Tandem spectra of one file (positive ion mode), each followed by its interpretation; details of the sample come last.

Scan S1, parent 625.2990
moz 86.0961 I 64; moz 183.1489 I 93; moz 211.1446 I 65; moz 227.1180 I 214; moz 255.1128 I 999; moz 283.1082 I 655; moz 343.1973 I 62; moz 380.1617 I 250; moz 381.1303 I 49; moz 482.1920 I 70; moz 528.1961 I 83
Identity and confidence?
Not annotated. Retention 334 s.

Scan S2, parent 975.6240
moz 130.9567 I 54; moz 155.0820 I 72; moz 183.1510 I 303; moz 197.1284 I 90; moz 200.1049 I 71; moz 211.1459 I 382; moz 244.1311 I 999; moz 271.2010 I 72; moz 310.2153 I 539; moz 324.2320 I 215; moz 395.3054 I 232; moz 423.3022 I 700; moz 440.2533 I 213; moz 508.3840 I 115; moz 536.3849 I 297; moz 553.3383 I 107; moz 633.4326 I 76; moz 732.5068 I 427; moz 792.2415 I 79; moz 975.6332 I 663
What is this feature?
No annotation. Retention 332 s.

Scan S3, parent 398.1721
moz 70.0648 I 137 ann C4H8N+; moz 227.1179 I 999 ann C14H15N2O+; moz 255.1128 I 476 ann C15H15N2O2+; moz 283.1085 I 91 ann C16H15N2O3+
Best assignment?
Ion C21H24N3O5+, likely [M+H]+ of C21H23N3O5; structure open. Class: Carboxylic acids and derivatives. (p = 0.94). Retention 321 s.

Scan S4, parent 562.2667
moz 86.0964 I 74 ann C5H12N+; moz 115.0866 I 72 ann C5H11N2O+; moz 120.0807 I 747 ann C8H10N+; moz 127.0866 I 122 ann C6H11N2O+; moz 136.0757 I 861 ann C8H10NO+; moz 155.0814 I 449 ann C7H11N2O2+; moz 217.1337 I 999 ann C13H17N2O+; moz 229.1550 I 101 ann C11H21N2O3+; moz 233.1286 I 752 ann C13H17N2O2+; moz 245.1288 I 652 ann C14H17N2O2+; moz 257.1283 I 68 ann C15H17N2O2+; moz 261.1234 I 553 ann C14H17N2O3+; moz 290.1509 I 221; moz 302.1502 I 250 ann C16H20N3O3+; moz 318.1450 I 390 ann C16H20N3O4+; moz 371.2078 I 73 ann C20H27N4O3+; moz 399.2028 I 153 ann C21H27N4O4+; moz 408.1920 I 246 ann C23H26N3O4+; moz 415.1950 I 99; moz 437.2166 I 60 ann C24H29N4O4+; moz 534.2722 I 108 ann C29H36N5O5+ loss of CO; moz 562.2660 I 172 ann precursor
What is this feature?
Ion C30H36N5O6+, likely [M+H]+ of C30H35N5O6; structure open. Class: Carboxylic acids and derivatives. (p = 0.93). Retention 315 s.

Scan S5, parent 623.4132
moz 86.0962 I 236 ann C5H12N+; moz 183.1494 I 952 ann C10H19N2O+; moz 203.1392 I 118 ann C9H19N2O3+; moz 211.1444 I 748 ann C11H19N2O2+; moz 211.1658 I 55 ann C9H19N6+; moz 213.1236 I 53 ann C10H17N2O3+; moz 226.1194 I 51; moz 229.1543 I 62 ann C11H21N2O3+; moz 244.1294 I 78 ann C10H18N3O4+; moz 300.1928 I 999; moz 300.2308 I 45; moz 306.2193 I 65; moz 324.2287 I 168 ann C17H30N3O3+; moz 413.2762 I 74 ann C20H37N4O5+; moz 421.2814 I 73 ann C22H37N4O4+; moz 623.4145 I 149 ann precursor
What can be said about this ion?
Ion C31H55N6O7+, likely [M+H]+ of C31H54N6O7; structure open. (p = 0.92). Retention 319 s.

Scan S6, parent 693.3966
moz 336.1893 I 69 ann C15H27N3NaO4+; moz 382.1747 I 75; moz 433.2426 I 524; moz 534.3042 I 121 ann C28H41N5NaO4+; moz 580.3098 I 999 ann C29H43N5NaO6+; moz 693.3924 I 968 ann precursor
Annotation?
Ion C35H54N6NaO7+, likely [M+Na]+ of C35H54N6O7; structure open. Class: Polypeptides. (p = 0.99). Retention 336 s.
Possible structures for C35H54N6O7 [M+Na]+ (probability): CC(C)CC(NC(=O)C(Cc1ccccc1)NC(=O)C1CCCN1C(=O)C1CCCN1C(=O)C(NC(=O)C(N)C(C)C)C(C)C)C(=O)O 0.45; CCC(C)C(NC(=O)C(Cc1ccccc1)NC(=O)C1CCCN1C(=O)C1CCCN1C(=O)C(NC(=O)C(N)C(C)C)C(C)C)C(=O)O (in silico) 0.05; something else 0.50

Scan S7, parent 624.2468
moz 86.0963 I 37 ann C5H12N+; moz 138.0527 I 47 ann C5H9NNaO2+; moz 188.0689 I 29; moz 197.1290 I 28; moz 229.1547 I 47 ann C11H21N2O3+; moz 237.0665 I 22; moz 251.1974 I 22; moz 265.0598 I 52; moz 283.0726 I 47; moz 285.1212 I 163 ann C14H18N2NaO3+; moz 297.1996 I 44 ann C16H29N2OS+; moz 297.8173 I 24; moz 361.1315 I 36; moz 362.1150 I 61 ann C15H21N3NaO4S+; moz 380.1256 I 363; moz 382.1735 I 151; moz 481.1870 I 327 ann C23H30N4NaO4S+; moz 509.1816 I 51 ann C24H30N4NaO5S+; moz 527.1924 I 538 ann C24H32N4NaO6S+ loss of C5H7NO; moz 580.2584 I 28 ann C28H39N5NaO5S+ loss of CO2; moz 624.2455 I 999 ann precursor
What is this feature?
Ion C29H39N5NaO7S+, likely [M+Na]+ of C29H39N5O7S; structure open. (p = 0.99). Retention 332 s.
Possible structures for C29H39N5O7S [M+Na]+ (probability): CSCCC(NC(=O)C1CCC(=O)N1)C(=O)N1CCCC1C(=O)NC(Cc1ccccc1)C(=O)N1CCCC1C(=O)O (in silico) 0.18; something else 0.82

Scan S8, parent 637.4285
moz 86.0959 I 313 ann C5H12N+; moz 98.0595 I 64 ann C5H8NO+; moz 116.0701 I 113 ann C5H10NO2+; moz 126.0543 I 81 ann C6H8NO2+; moz 169.1331 I 142 ann C9H17N2O+; moz 183.1487 I 430 ann C10H19N2O+; moz 185.1650 I 85 ann C10H21N2O+; moz 197.1277 I 217 ann C10H17N2O2+; moz 211.1436 I 494 ann C11H19N2O2+; moz 229.1544 I 87 ann C11H21N2O3+; moz 292.2033 I 56; moz 308.1960 I 99 ann C16H26N3O3+; moz 310.2122 I 798 ann C16H28N3O3+; moz 312.1914 I 63 ann C15H26N3O4+; moz 326.2061 I 69; moz 330.2017 I 194 ann C15H28N3O5+; moz 381.2861 I 254; moz 409.2807 I 439 ann C21H37N4O4+; moz 423.2961 I 181 ann C22H39N4O4+; moz 427.2545 I 999 ann C20H35N4O6+; moz 494.3697 I 145 ann C26H48N5O4+; moz 522.3630 I 328 ann C27H48N5O5+
Identity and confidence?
Ion C32H57N6O7+, likely [M+H]+ of C32H56N6O7; structure open. Class: Polypeptides. (p = 0.97). Retention 315 s.

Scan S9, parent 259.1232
moz 84.0806 I 30; moz 91.0538 I 217 ann C7H7+; moz 154.0646 I 59 ann C11H8N+; moz 181.0760 I 641 ann C12H9N2+ loss of C6H6; moz 201.1732 I 26; moz 207.8763 I 40; moz 225.8864 I 53; moz 259.1231 I 999 ann precursor
Which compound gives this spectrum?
Ion C18H15N2+, likely [M+H]+ of C18H14N2; structure open. (p = 0.97). Retention 340 s.
Possible structures for C18H14N2 [M+H]+ (probability): 1-benzyl-9H-pyrido[3,4-b]indole, c1ccc(Cc2nccc3c2[nH]c2ccccc23)cc1 0.16; Marinoquinoline C, c1ccc(Cc2nc3ccccc3c3cc[nH]c23)cc1 0.07; something else 0.77

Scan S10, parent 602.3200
moz 120.0809 I 719 ann C8H10N+; moz 199.1079 I 626 ann C9H15N2O3+; moz 217.1338 I 44 ann C13H17N2O+; moz 227.1029 I 188 ann C10H15N2O4+; moz 229.1550 I 999 ann C11H21N2O3+; moz 374.1712 I 297 ann C19H24N3O5+; moz 471.2225 I 49 ann C24H31N4O6+
What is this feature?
Ion C30H44N5O8+, likely [M+H]+ of C30H43N5O8; structure open. (p = 0.99). Retention 317 s.
Possible structures for C30H43N5O8 [M+H]+ (probability): CCC(C)C(NC(=O)C1CCCN1C(=O)C(Cc1ccccc1)NC(=O)C1CCCN1C(=O)C(N)CCC(=O)O)C(=O)O (in silico) 0.09; CC(C)CC(NC(=O)C1CCCN1C(=O)C(Cc1ccccc1)NC(=O)C1CCCN1C(=O)C(N)CCC(=O)O)C(=O)O (in silico) 0.04; something else 0.87

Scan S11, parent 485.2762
moz 70.0651 I 92 ann C4H8N+; moz 84.0807 I 322 ann C5H10N+; moz 132.0808 I 745 ann C9H10N+; moz 201.1388 I 999 ann C13H17N2+; moz 229.1339 I 350 ann C14H17N2O+; moz 241.1551 I 269 ann C12H21N2O3+; moz 257.1289 I 512 ann C15H17N2O2+
Annotation?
The ion is C26H37N4O5+. Class: Carboxylic acids and derivatives. (p = 0.92). Retention 319 s.

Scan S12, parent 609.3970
moz 86.0963 I 318 ann C5H12N+; moz 183.1495 I 748 ann C10H19N2O+; moz 189.1237 I 86 ann C8H17N2O3+; moz 211.1446 I 598 ann C11H19N2O2+; moz 215.1396 I 366 ann C10H19N2O3+; moz 229.1555 I 45 ann C11H21N2O3+; moz 244.1299 I 107 ann C10H18N3O4+; moz 286.1775 I 999; moz 306.2186 I 48; moz 324.2293 I 127; moz 399.2622 I 83; moz 609.4003 I 140 ann precursor
Identity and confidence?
Ion C30H53N6O7+, likely [M+H]+ of C30H52N6O7; structure open. Class: Polypeptides. (p = 0.99). Retention 312 s.

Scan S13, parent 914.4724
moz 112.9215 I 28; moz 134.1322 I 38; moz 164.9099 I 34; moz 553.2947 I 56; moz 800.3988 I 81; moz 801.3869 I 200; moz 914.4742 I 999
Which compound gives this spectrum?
No confident match or formula. Retention 335 s.

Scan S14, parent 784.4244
moz 98.0960 I 43 ann C6H12N+; moz 169.1332 I 256 ann C9H17N2O+; moz 197.1279 I 434 ann C10H17N2O2+; moz 199.1072 I 186 ann C9H15N2O3+; moz 217.1334 I 285 ann C13H17N2O+; moz 227.1025 I 360 ann C10H15N2O4+; moz 229.1182 I 123 ann C10H17N2O4+; moz 245.1279 I 141 ann C14H17N2O2+; moz 294.1818 I 150 ann C15H24N3O3+; moz 326.1700 I 45 ann C15H24N3O5+; moz 344.1813 I 999; moz 413.2555 I 67 ann C23H33N4O3+; moz 441.2496 I 159; moz 471.2252 I 49; moz 491.2496 I 43 ann C24H35N4O7+; moz 588.3024 I 366 ann C29H42N5O8+; moz 784.4252 I 40 ann precursor
What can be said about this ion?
Ion C39H58N7O10+, likely [M+H]+ of C39H57N7O10; structure open. Class: Carboxylic acids and derivatives. (p = 0.96). Retention 330 s.
Possible structures for C39H57N7O10 [M+H]+ (probability): CC(C)C(NC(=O)C(CCC(=O)O)NC(=O)C1CCCN1C(=O)C(Cc1ccccc1)NC(=O)C1CCCN1C(=O)C(NC(=O)C1CCCN1)C(C)C)C(=O)O (in silico) 0.07; CC(C)C(N)C(=O)N1CCCC1C(=O)N1CCCC1C(=O)NC(Cc1ccccc1)C(=O)N1CCCC1C(=O)NC(CCC(=O)O)C(=O)NC(C(=O)O)C(C)C (in silico) 0.04; something else 0.89

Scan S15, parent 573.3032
moz 127.0865 I 71 ann C6H11N2O+; moz 155.0814 I 56 ann C7H11N2O2+; moz 198.0872 I 186 ann C8H12N3O3+; moz 217.1336 I 129 ann C13H17N2O+; moz 229.1547 I 999 ann C11H21N2O3+; moz 274.1551 I 88 ann C15H20N3O2+; moz 317.1610 I 135 ann C16H21N4O3+; moz 345.1559 I 56 ann C17H21N4O4+
What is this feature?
Ion C28H41N6O7+, likely [M+H]+ of C28H40N6O7; structure open. (p = 1.00). Retention 341 s.

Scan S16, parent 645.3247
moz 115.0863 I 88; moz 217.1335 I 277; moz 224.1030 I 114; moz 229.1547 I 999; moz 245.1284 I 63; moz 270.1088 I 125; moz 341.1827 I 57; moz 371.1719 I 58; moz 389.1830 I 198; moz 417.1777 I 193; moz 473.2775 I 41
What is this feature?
Unknown. Retention 311 s.

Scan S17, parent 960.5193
moz 127.0865 I 48 ann C6H11N2O+; moz 136.0758 I 46 ann C8H10NO+; moz 155.0816 I 138 ann C7H11N2O2+; moz 183.1495 I 176 ann C10H19N2O+; moz 211.1449 I 51 ann C11H19N2O2+; moz 215.1398 I 49 ann C10H19N2O3+; moz 217.1338 I 163 ann C13H17N2O+; moz 235.1454 I 90; moz 245.1294 I 50; moz 263.1400 I 82; moz 268.1662 I 58 ann C13H22N3O3+; moz 300.1933 I 204 ann C15H22N7+; moz 337.2242 I 173 ann C17H29N4O3+; moz 352.6600 I 41; moz 357.2146 I 59; moz 365.2198 I 125 ann C19H25N8+; moz 399.2010 I 42; moz 454.2685 I 999; moz 601.3291 I 77; moz 698.3901 I 370; moz 960.5202 I 261 ann precursor
Best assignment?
Ion C49H70N9O11+, likely [M+H]+ of C49H69N9O11; structure open. Class: Carboxylic acids and derivatives. (p = 0.92). Retention 323 s.

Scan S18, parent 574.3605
moz 86.0962 I 218 ann C5H12N+; moz 110.0712 I 206 ann C5H8N3+; moz 120.0807 I 273 ann C8H10N+; moz 166.0611 I 156 ann C7H8N3O2+; moz 169.1336 I 999 ann C9H17N2O+; moz 171.1492 I 124 ann C9H19N2O+; moz 197.1286 I 882 ann C10H17N2O2+; moz 215.1387 I 121 ann C10H19N2O3+; moz 223.1542 I 113 ann C10H23O5+; moz 233.1656 I 290 ann C14H21N2O+; moz 234.1250 I 104 ann C14H18O3+•; moz 251.1506 I 595 ann C12H19N4O2+; moz 261.1611 I 149; moz 265.1552 I 136 ann C14H21N2O3+; moz 310.2138 I 512; moz 364.2327 I 389 ann C18H30N5O3+; moz 376.2000 I 120 ann C20H28N2O5+•; moz 429.2839 I 109 ann C21H39N3O6+•; moz 457.2795 I 111 ann C25H37N4O4+; moz 461.2756 I 406 ann C24H37N4O5+; moz 475.2444 I 101; moz 574.3602 I 451 ann precursor
Annotation?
Ion C30H48N5O6+, likely [M+H]+ of C30H47N5O6; structure open. Class: Polypeptides. (p = 0.96). Retention 332 s.

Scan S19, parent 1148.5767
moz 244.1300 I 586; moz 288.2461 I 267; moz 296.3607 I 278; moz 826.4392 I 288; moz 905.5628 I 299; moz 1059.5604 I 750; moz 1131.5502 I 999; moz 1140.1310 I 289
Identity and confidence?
No confident match or formula. Retention 330 s.

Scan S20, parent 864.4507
moz 120.0807 I 423 ann C8H10N+; moz 136.0757 I 187 ann C8H10NO+; moz 169.1337 I 496 ann C9H17N2O+; moz 181.0968 I 98 ann C9H13N2O2+; moz 197.1287 I 282 ann C10H17N2O2+; moz 217.1341 I 550 ann C13H17N2O+; moz 233.1293 I 358 ann C13H17N2O2+; moz 244.1662 I 91 ann C11H22N3O3+; moz 245.1291 I 363 ann C14H17N2O2+; moz 261.1241 I 367 ann C14H17N2O3+; moz 279.1719 I 449 ann C18H21N3+•; moz 293.1161 I 75; moz 326.1717 I 425; moz 342.1824 I 179; moz 343.1999 I 73; moz 360.1933 I 230 ann C20H22N7+; moz 376.2251 I 619 ann C21H26N7+; moz 489.2355 I 936; moz 505.2664 I 81 ann C25H37N4O7+; moz 733.3619 I 74 ann C43H49N4O7+; moz 846.3865 I 85; moz 864.4512 I 999 ann precursor
Annotation?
Ion C44H62N7O11+, likely [M+H]+ of C44H61N7O11; structure open. Class: Carboxylic acids and derivatives. (p = 0.96). Retention 331 s.

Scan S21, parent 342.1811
moz 70.0650 I 525 ann C4H8N+; moz 98.0600 I 467 ann C5H8NO+; moz 120.0808 I 999 ann C8H10N+; moz 126.0549 I 190 ann C6H8NO2+; moz 167.1182 I 129 ann C9H15N2O+; moz 195.1132 I 113 ann C10H15N2O2+
Best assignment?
Ion C19H24N3O3+, likely [M+H]+ of C19H23N3O3; structure open. (p = 0.94). Retention 338 s.
Possible structures for C19H23N3O3 [M+H]+ (probability): O=C1NC(Cc2ccccc2)C(=O)N2CCCC2C(=O)N2CCCC12 (in silico) 0.14; O=C1C2CCCN2C(=O)C2CCCN2C(=O)CN1Cc1ccccc1 0.03; O=C1OC(C2CCCN2C(=O)C2CCCN2)=NC1Cc1ccccc1 (in silico) 0.03; something else 0.80

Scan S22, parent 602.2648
moz 116.0705 I 325 ann C5H10NO2+; moz 167.0816 I 92 ann C8H11N2O2+; moz 217.1336 I 999 ann C13H17N2O+; moz 245.1286 I 359 ann C14H17N2O2+; moz 257.0955 I 73; moz 263.1391 I 64 ann C14H19N2O3+; moz 340.1323 I 269 ann C15H22N3O4S+; moz 360.1914 I 228; moz 459.2054 I 99 ann C23H31N4O4S+; moz 487.1998 I 50 ann C24H31N4O5S+
Best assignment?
Ion C29H40N5O7S+, likely [M+H]+ of C29H39N5O7S; structure open. (p = 1.00). Retention 332 s.
Possible structures for C29H39N5O7S [M+H]+ (probability): CSCCC(NC(=O)C1CCC(=O)N1)C(=O)N1CCCC1C(=O)NC(Cc1ccccc1)C(=O)N1CCCC1C(=O)O (in silico) 0.22; something else 0.78

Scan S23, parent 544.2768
moz 86.0963 I 83 ann C5H12N+; moz 120.0805 I 44 ann C8H10N+; moz 153.0673 I 44; moz 160.0626 I 44; moz 183.0768 I 135 ann C8H11N2O3+; moz 183.1495 I 712 ann C10H19N2O+; moz 227.0825 I 47; moz 238.1188 I 69 ann C11H16N3O3+; moz 266.1147 I 403 ann C14H18O5+•; moz 351.2036 I 999; moz 379.1985 I 70
Annotation?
Ion C27H38N5O7+, likely [M+H]+ of C27H37N5O7; structure open. (p = 0.92). Retention 317 s.
Possible structures for C27H37N5O7 [M+H]+ (probability): CCC(C)C(NC(=O)C1CCCN1C(=O)CNC(=O)C1CCC(=O)N1)C(=O)NC(Cc1ccccc1)C(=O)O (in silico) 0.21; something else 0.79

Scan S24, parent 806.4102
moz 129.1013 I 53 ann C6H13N2O+; moz 143.9551 I 49; moz 183.1491 I 76 ann C10H19N2O+; moz 199.1084 I 298 ann C9H15N2O3+; moz 209.1067 I 57 ann C14H13N2+; moz 217.1342 I 298 ann C13H17N2O+; moz 227.1035 I 353; moz 245.1293 I 142 ann C14H17N2O2+; moz 277.1191 I 173; moz 392.1844 I 999; moz 578.2988 I 97; moz 636.3079 I 310 ann C38H42N3O6+; moz 707.3416 I 267 ann C36H47N6O9+ loss of C5H9NO; moz 806.4108 I 549 ann precursor
Annotation?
Ion C41H56N7O10+, likely [M+H]+ of C41H55N7O10; structure open. Class: Carboxylic acids and derivatives. (p = 0.97). Retention 328 s.

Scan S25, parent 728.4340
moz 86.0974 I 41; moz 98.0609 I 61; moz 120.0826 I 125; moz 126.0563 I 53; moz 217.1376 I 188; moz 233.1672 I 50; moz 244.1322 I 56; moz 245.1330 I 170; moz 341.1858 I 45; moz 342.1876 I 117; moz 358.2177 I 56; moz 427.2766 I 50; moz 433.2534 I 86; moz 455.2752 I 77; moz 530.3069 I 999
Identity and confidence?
Not annotated. Retention 314 s.

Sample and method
Organism or sample type: Escherichia coli
Mass spectrometer: Orbitrap ID-X
Extract: methanol pellet extraction
Method: Orbitrap ID-X LC-MS/MS
Medium: LB
Project: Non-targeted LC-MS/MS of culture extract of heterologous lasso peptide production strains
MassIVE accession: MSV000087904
